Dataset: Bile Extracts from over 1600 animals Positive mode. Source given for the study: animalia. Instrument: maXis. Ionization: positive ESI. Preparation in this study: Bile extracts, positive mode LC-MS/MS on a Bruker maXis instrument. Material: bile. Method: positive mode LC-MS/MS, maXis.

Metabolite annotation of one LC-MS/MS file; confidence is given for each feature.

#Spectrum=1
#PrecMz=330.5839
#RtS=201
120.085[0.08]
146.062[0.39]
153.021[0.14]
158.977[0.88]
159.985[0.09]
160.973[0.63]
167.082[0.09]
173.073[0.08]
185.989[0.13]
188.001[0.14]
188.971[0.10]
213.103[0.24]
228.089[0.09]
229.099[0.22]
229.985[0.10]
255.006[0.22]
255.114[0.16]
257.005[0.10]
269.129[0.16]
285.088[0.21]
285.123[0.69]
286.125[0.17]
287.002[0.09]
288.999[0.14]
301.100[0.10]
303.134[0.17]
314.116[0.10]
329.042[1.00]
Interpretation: Not annotated.

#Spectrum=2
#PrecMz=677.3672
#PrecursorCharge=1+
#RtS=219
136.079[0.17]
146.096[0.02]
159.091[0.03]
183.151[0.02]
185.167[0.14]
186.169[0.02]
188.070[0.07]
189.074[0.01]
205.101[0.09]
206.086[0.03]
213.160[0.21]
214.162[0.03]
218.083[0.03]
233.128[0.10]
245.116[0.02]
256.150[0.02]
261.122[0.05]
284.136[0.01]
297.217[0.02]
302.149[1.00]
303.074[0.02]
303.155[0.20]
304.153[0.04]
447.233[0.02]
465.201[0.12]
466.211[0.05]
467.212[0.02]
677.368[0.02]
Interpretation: Fragments: 465.201 C26H29N2O6+, 233.128 C13H17N2O2+, 213.160 C11H21N2O2+, 185.167 C10H21N2O+. Likely formula C36H48N6O7 ([M+H]+, ion C36H49N6O7+). (p = 0.93).
Chance of each structure for C36H48N6O7 [M+H]+: CCC(C)C(N)C(=O)NC(C(=O)NC(Cc1ccc(O)cc1)C(=O)N1CCCC1C(=O)NC(Cc1c[nH]c2ccccc12)C(=O)O)C(C)C: 0.20; CCC(C)C(NC(=O)C(N)C(C)C)C(=O)NC(Cc1ccc(O)cc1)C(=O)N1CCCC1C(=O)NC(Cc1c[nH]c2ccccc12)C(=O)O (in silico): 0.13; something else: 0.67

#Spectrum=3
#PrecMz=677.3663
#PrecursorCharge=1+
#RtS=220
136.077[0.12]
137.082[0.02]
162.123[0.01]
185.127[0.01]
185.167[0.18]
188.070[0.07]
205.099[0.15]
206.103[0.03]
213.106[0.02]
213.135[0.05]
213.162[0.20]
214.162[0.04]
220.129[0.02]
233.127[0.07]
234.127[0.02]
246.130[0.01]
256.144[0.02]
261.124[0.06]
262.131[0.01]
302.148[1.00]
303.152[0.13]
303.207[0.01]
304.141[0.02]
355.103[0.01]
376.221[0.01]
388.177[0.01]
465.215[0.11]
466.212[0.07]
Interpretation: Assigned ions: 205.099 C11H13N2O2+, 185.167 C10H21N2O+. Likely formula C36H48N6O7 ([M+H]+, ion C36H49N6O7+). (p = 0.96).
Chance of each structure for C36H48N6O7 [M+H]+: CCC(C)C(N)C(=O)NC(C(=O)NC(Cc1ccc(O)cc1)C(=O)N1CCCC1C(=O)NC(Cc1c[nH]c2ccccc12)C(=O)O)C(C)C: 0.20; CCC(C)C(NC(=O)C(N)C(C)C)C(=O)NC(Cc1ccc(O)cc1)C(=O)N1CCCC1C(=O)NC(Cc1c[nH]c2ccccc12)C(=O)O (in silico): 0.13; something else: 0.67

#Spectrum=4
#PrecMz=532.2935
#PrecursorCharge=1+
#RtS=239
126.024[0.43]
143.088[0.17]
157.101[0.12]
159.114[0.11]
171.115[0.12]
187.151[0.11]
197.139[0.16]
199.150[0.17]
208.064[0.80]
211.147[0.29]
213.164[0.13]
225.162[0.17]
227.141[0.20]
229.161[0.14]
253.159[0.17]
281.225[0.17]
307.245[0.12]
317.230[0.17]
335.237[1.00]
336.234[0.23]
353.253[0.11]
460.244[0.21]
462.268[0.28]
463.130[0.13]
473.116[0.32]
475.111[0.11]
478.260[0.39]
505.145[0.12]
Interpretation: Likely formula C26H45NO8S ([M+H]+, ion C26H46NO8S+). (p = 0.91).
Chance of each structure for C26H45NO8S [M+H]+: CC(CCC(=O)NCCS(=O)(=O)O)C1CCC2C3C(O)CC4C(O)C(O)CCC4(C)C3CC(O)C12C: 0.05; CC(CCC(=O)NCCS(=O)(=O)O)C1CCC2C3C(O)C(O)C4CC(O)CCC4(C)C3CC(O)C12C (in silico): 0.04; CC(CCC(=O)NCCS(=O)(=O)O)C1CCC2(O)C3C(O)CC4CC(O)CC(O)C4(C)C3CCC12C: 0.04; something else: 0.87

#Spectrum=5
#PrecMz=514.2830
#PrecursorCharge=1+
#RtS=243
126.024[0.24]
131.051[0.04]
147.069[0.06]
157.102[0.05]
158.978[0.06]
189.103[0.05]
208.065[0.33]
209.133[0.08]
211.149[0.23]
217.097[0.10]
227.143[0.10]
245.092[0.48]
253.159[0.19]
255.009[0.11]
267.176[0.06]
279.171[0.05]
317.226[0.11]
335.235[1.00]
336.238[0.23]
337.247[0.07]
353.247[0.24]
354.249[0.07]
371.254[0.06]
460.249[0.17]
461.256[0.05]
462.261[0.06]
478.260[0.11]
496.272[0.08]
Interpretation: Likely formula C26H43NO7S ([M+H]+, ion C26H44NO7S+). (p = 0.93).
Chance of each structure for C26H43NO7S [M+H]+: 7-oxo-taurodeoxycholate, CC(CCC(=O)NCCS(=O)(=O)O)C1CCC2C3C(=O)CC4CC(O)CCC4(C)C3CC(O)C12C: 0.49; CC(CCC(=O)NCCS(=O)(=O)O)C1CCC23C4C(CC(O)C12C)C1(C)CCC(O)CC1CC43O: 0.03; something else: 0.48

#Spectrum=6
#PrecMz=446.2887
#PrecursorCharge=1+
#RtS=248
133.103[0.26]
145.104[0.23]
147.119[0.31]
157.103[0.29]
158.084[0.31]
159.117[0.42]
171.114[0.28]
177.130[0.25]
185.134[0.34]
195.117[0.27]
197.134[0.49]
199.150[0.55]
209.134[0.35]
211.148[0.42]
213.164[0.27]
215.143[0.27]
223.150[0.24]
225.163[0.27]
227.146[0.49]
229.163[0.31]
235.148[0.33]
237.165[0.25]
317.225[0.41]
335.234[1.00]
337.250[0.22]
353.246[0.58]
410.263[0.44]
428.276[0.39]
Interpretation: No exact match. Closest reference: glycohyocholic acid, CC(CCC(=O)NCC(=O)O)C1CCC2C3C(O)C(O)C4CC(O)CCC4(C)C3CCC12C ([M+H-H2O]+ 448.3057), shifted by -2.0157 (-H2). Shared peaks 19, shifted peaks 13. That gives C26H40NO5+. The scaffold is a hypothesis.

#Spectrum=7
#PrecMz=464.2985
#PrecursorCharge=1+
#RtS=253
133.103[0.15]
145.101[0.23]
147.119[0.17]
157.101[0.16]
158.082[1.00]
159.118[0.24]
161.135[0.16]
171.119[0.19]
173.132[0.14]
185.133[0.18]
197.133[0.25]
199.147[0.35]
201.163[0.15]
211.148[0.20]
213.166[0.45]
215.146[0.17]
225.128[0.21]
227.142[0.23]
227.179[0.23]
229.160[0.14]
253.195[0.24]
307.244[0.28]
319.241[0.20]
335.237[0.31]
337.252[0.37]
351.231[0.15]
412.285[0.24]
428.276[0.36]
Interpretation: Composition C26H42NO6+; not identified further. (p = 0.97)

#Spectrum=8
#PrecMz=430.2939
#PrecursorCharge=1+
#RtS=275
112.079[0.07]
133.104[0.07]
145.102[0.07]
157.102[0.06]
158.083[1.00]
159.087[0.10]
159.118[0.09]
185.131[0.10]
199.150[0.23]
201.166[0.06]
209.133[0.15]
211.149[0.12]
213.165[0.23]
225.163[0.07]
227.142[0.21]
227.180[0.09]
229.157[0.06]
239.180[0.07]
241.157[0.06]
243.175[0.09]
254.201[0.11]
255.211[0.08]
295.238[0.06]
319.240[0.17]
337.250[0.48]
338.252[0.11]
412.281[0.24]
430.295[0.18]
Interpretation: Fragments: 412.281 C26H38NO3+, 337.250 C24H33O+, 158.083 C7H12NO3+. Composition C26H40NO4+; not identified further. (p = 1.00)

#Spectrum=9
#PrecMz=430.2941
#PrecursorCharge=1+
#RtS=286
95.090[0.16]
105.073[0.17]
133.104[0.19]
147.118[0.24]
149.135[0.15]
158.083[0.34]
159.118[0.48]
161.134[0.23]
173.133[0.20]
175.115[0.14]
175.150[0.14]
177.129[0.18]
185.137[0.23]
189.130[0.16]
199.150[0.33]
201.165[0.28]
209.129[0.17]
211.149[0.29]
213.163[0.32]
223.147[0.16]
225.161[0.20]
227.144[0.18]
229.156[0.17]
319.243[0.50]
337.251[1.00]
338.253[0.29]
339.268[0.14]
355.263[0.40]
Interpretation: Composition C26H40NO4+; not identified further. (p = 0.99)

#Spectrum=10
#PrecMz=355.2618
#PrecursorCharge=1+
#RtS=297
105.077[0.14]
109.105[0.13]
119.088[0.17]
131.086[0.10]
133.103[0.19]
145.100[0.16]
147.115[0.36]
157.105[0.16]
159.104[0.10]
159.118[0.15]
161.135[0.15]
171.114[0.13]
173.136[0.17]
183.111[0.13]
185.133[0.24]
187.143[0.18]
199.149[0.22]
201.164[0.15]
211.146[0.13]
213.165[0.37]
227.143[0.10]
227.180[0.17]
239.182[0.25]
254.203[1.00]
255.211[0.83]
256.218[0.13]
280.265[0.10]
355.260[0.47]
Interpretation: Likely formula C24H38O4 ([M+H-2H2O]+, ion C24H35O2+). (p = 0.90).
Chance of each structure for C24H38O4 [M+H-2H2O]+: CC(CCC(=O)O)C1C=CC2C3C(O)CC4CC(O)CCC4(C)C3CCC12C (in silico): 0.13; Apocholic acid, CC(CCC(=O)O)C1CCC2=C3CCC4CC(O)CCC4(C)C3CC(O)C21C: 0.06; 7alpha,12alpha-Dihydroxy-5beta-chol-3-en-24-oic Acid, CC(CCC(=O)O)C1CCC2C3C(O)CC4C=CCCC4(C)C3CC(O)C12C: 0.03; CC(CCC(=O)O)C1C2CCC3C4C(O)CC5CC(O)CCC5(C)C4CCC321: 0.03; something else: 0.75

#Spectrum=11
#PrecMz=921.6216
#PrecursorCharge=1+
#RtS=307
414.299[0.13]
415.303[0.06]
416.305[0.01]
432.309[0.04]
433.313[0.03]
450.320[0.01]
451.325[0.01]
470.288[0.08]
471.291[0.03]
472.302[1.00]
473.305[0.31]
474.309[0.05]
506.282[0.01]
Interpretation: Composition C52H86N2NaO10+; not identified further. (p = 0.99)

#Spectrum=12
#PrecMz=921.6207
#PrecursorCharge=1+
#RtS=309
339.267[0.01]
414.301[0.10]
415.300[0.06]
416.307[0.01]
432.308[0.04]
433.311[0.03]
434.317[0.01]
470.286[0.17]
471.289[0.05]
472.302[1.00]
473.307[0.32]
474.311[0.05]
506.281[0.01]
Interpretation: Composition C52H86N2NaO10+; not identified further. (p = 0.99)

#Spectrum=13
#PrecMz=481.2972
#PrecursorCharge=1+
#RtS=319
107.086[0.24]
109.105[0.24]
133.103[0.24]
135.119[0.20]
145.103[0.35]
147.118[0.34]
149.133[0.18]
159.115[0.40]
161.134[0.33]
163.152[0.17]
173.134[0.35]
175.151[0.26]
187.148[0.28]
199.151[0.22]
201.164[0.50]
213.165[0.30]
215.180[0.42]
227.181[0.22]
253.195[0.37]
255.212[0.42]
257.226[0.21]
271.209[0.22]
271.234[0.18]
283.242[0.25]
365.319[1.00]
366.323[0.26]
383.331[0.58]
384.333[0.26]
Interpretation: Fragment formulas: 383.331 C27H43O+, 201.164 C15H21+. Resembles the [M+H-H2O]+ spectrum of CARP toxin (CC(CCCC(CO)COS(=O)(=O)O)C1CCC2C3C(O)CC4CC(O)CCC4(C)C3CC(O)C12C, m/z 515.3037); the precursor differs by -H2O2. (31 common, 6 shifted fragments) Ion formula C27H45O5S+. Treat the relationship as a lead only.

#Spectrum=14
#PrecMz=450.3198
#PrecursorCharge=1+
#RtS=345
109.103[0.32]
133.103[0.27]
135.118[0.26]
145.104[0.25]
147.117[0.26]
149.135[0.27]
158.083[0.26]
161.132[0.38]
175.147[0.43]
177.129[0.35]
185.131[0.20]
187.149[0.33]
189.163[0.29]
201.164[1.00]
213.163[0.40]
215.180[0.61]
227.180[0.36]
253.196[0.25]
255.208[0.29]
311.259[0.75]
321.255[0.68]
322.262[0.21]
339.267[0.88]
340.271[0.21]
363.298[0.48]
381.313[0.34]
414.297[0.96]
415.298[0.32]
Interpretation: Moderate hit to Glycoursodeoxycholic acid, CC(CCC(=O)NCC(=O)O)C1CCC2C3C(O)CC4CC(O)CCC4(C)C3CCC12C; C26H43NO5 as [M+H]+. The formula is firmer than the structure. Could also be glycodeoxycholic acid (CC(CCC(=O)NCC(=O)O)C1CCC2C3CCC4CC(O)CCC4(C)C3CC(O)C12C).

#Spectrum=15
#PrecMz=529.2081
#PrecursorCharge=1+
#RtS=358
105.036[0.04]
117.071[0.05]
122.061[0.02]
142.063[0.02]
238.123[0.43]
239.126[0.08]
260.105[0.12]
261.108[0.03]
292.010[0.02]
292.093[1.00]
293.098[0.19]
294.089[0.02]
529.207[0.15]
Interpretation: C32H30N2O4, seen as [M+Na]+; assigned to Asperphenamate, O=C(NC(COC(=O)C(Cc1ccccc1)NC(=O)c1ccccc1)Cc1ccccc1)c1ccccc1. Likely class: Carboxylic acids and derivatives. (p = 0.98).
Chance of each structure for C32H30N2O4 [M+Na]+: Asperphenamate, O=C(NC(COC(=O)C(Cc1ccccc1)NC(=O)c1ccccc1)Cc1ccccc1)c1ccccc1: 0.98; something else: 0.02

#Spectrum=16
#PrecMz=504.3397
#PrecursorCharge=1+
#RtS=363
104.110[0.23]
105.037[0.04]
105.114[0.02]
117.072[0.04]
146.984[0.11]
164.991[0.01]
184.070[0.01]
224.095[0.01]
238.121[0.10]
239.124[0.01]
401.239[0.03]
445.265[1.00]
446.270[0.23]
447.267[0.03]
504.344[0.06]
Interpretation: Assigned ions: 445.265 C21H43NaO6P+, 146.984 C4H4O4P+. Composition C24H52NNaO6P+; not identified further. (p = 0.99)

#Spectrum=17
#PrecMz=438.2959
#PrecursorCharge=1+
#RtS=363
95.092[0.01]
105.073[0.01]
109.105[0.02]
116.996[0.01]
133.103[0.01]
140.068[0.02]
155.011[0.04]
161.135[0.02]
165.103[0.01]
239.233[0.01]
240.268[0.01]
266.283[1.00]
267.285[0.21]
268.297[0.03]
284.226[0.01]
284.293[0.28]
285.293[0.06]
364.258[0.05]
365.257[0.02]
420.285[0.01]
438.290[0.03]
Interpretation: Fragments: 364.258 C18H39NO4P+, 284.293 C18H38NO+, 266.283 C18H36N+. Level 3: C21H44NO6P | [M+H]+ | LPE O-16:1 or isomer.

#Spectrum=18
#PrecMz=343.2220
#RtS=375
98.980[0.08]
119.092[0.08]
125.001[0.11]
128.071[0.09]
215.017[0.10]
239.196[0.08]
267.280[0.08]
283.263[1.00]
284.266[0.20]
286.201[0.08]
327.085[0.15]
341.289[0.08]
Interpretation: No annotation.

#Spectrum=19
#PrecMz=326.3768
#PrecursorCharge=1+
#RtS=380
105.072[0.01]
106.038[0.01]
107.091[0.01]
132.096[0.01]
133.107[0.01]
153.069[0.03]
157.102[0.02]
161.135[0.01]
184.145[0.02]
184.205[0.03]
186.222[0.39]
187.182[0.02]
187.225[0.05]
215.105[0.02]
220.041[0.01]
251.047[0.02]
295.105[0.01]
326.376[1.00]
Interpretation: [M]+ of C22H48N: Didecyl-dimethylammonium, CCCCCCCCCC[N+](C)(C)CCCCCCCCCC, or an isomer much like it. Likely class: Organonitrogen compounds. (p = 0.90).
Chance of each structure for C22H48N [M]+: Didecyl-dimethylammonium, CCCCCCCCCC[N+](C)(C)CCCCCCCCCC: 0.34; something else: 0.66

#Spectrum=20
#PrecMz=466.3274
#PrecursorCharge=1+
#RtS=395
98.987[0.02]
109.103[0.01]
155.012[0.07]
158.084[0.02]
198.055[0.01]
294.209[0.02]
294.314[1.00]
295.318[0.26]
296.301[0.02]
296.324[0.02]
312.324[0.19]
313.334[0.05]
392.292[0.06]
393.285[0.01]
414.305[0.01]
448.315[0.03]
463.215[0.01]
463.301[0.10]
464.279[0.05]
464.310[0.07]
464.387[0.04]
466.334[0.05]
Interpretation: Assigned ions: 392.292 C20H43NO4P+, 312.324 C20H42NO+, 294.314 C20H40N+. Likely formula C23H48NO6P ([M+H]+, ion C23H49NO6P+). Likely class: Glycerophospholipids. (p = 0.97).
Chance of each structure for C23H48NO6P [M+H]+: CCCCCCCCC=CCCCCCCCCNCCOP(=O)(O)OCC(O)CO (in silico): 0.09; something else: 0.91

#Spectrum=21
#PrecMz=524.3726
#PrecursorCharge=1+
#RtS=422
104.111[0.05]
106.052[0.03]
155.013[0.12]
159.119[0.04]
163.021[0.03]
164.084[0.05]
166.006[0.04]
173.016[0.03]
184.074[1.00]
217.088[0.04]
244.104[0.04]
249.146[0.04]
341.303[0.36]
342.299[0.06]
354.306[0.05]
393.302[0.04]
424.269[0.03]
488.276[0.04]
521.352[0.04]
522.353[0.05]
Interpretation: Composition C26H55NO7P+; not identified further. Likely class: Glycerophospholipids. (p = 1.00)

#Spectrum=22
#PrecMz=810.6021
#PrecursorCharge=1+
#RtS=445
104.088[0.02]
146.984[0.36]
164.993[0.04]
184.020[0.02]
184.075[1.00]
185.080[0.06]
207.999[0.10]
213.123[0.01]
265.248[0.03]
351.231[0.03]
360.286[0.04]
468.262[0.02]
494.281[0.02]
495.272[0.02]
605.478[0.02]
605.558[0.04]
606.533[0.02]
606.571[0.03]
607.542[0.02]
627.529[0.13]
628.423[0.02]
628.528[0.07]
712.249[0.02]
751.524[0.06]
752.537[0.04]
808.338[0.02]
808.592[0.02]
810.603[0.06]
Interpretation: Composition C44H86NNaO8P+; not identified further. (p = 0.95)
